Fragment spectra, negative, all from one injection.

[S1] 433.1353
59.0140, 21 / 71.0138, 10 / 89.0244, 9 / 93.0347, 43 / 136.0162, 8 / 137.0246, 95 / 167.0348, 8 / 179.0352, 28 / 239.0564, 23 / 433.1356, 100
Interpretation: The ion is C18H25O12-. (p = 1.00). CE 27.5.
Annotated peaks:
433.1356 = C18H25O12- (precursor)
239.0564 = C11H11O6-
179.0352 = C9H7O4-
167.0348 = C8H7O4-
137.0246 = C7H5O3-
93.0347 = C6H5O-
89.0244 = C3H5O3-
71.0138 = C3H3O2-
59.0140 = C2H3O2-

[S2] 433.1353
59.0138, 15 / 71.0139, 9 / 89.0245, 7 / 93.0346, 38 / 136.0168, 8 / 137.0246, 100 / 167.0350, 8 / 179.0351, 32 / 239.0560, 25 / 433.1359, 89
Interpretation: C18H25O12-; most likely C18H26O12 as [M-H]-. No structure assigned. (p = 1.00). CE 27.5.
Annotated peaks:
433.1359 = C18H25O12- (precursor)
239.0560 = C11H11O6-
179.0351 = C9H7O4-
167.0350 = C8H7O4-
137.0246 = C7H5O3-
93.0346 = C6H5O-
89.0245 = C3H5O3-
71.0139 = C3H3O2-
59.0138 = C2H3O2-
Structure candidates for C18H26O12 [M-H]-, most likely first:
O=C(OCC1OC(OCC(O)C(O)C(O)CO)C(O)C(O)C1O)c1ccc(O)cc1: 0.07
O=C(OCC1OC(OCC(O)(CO)C(O)CO)C(O)C(O)C1O)c1ccc(O)cc1 (in silico): 0.04
other: 0.89

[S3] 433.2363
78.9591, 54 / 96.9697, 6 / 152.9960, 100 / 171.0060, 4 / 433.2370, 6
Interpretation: C21H38O7P-; most likely C21H39O7P as [M-H]-. No structure assigned. (p = 1.00). CE 27.5.
Annotated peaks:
433.2370 = C21H38O7P- (precursor)
171.0060 = C3H8O6P-
152.9960 = C3H6O5P-
96.9697 = H2O4P-
78.9591 = O3P-

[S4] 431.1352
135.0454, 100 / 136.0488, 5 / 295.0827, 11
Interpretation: C22H23O9-; most likely C22H24O9 as [M-H]-. No structure assigned. (p = 0.87). CE 27.5.
Annotated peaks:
295.0827 = C14H15O7-
135.0454 = C8H7O2-

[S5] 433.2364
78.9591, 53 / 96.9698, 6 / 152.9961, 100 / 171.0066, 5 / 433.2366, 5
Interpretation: C21H38O7P-; most likely C21H39O7P as [M-H]-. No structure assigned. (p = 1.00). CE 27.5.
Annotated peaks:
433.2366 = C21H38O7P- (precursor)
171.0066 = C3H8O6P-
152.9961 = C3H6O5P-
96.9698 = H2O4P-
78.9591 = O3P-

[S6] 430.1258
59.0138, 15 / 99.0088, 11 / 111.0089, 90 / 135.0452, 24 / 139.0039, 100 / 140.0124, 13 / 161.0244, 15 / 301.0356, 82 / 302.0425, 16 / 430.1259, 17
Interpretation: C20H20N3O8-; most likely C20H21N3O8 as [M-H]-. No structure assigned. (p = 0.83). CE 27.5.
Annotated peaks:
430.1259 = C20H20N3O8- (precursor)
302.0425 = C13H8N3O6-
301.0356 = C15H9O7-
161.0244 = C9H5O3-
140.0124 = C6H4O4-•
135.0452 = C8H7O2-
111.0089 = C5H3O3-
99.0088 = C4H3O3-
59.0138 = C2H3O2-

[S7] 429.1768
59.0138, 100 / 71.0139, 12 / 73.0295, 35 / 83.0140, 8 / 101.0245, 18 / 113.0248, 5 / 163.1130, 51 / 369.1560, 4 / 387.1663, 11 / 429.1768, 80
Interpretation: C20H29O10-; most likely C20H30O10 as [M-H]-. No structure assigned. (p = 0.97). CE 27.5.
Annotated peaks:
429.1768 = C20H29O10- (precursor)
387.1663 = C18H27O9- loss of C2H2O
369.1560 = C18H25O8- loss of C2H4O2
163.1130 = C11H15O-
113.0248 = C5H5O3-
101.0245 = C4H5O3-
83.0140 = C4H3O2-
73.0295 = C3H5O2-
71.0139 = C3H3O2-
59.0138 = C2H3O2-
Structure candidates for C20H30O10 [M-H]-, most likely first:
CC(=O)OCC1OC(OCCC=CCC2C(=O)CCC2CC(=O)O)C(O)C(O)C1O (in silico): 0.15
other: 0.85

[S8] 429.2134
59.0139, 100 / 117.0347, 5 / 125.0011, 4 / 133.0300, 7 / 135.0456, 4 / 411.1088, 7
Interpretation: The ion is C21H33O9-. (p = 1.00). CE 27.5.
Annotated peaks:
135.0456 = C8H7O2-
133.0300 = C8H5O2-
117.0347 = C8H5O-
59.0139 = C2H3O2-

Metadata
Species named by the depositors: Scutellaria barbata
Mass spectrometer: Q Exactive
Dataset: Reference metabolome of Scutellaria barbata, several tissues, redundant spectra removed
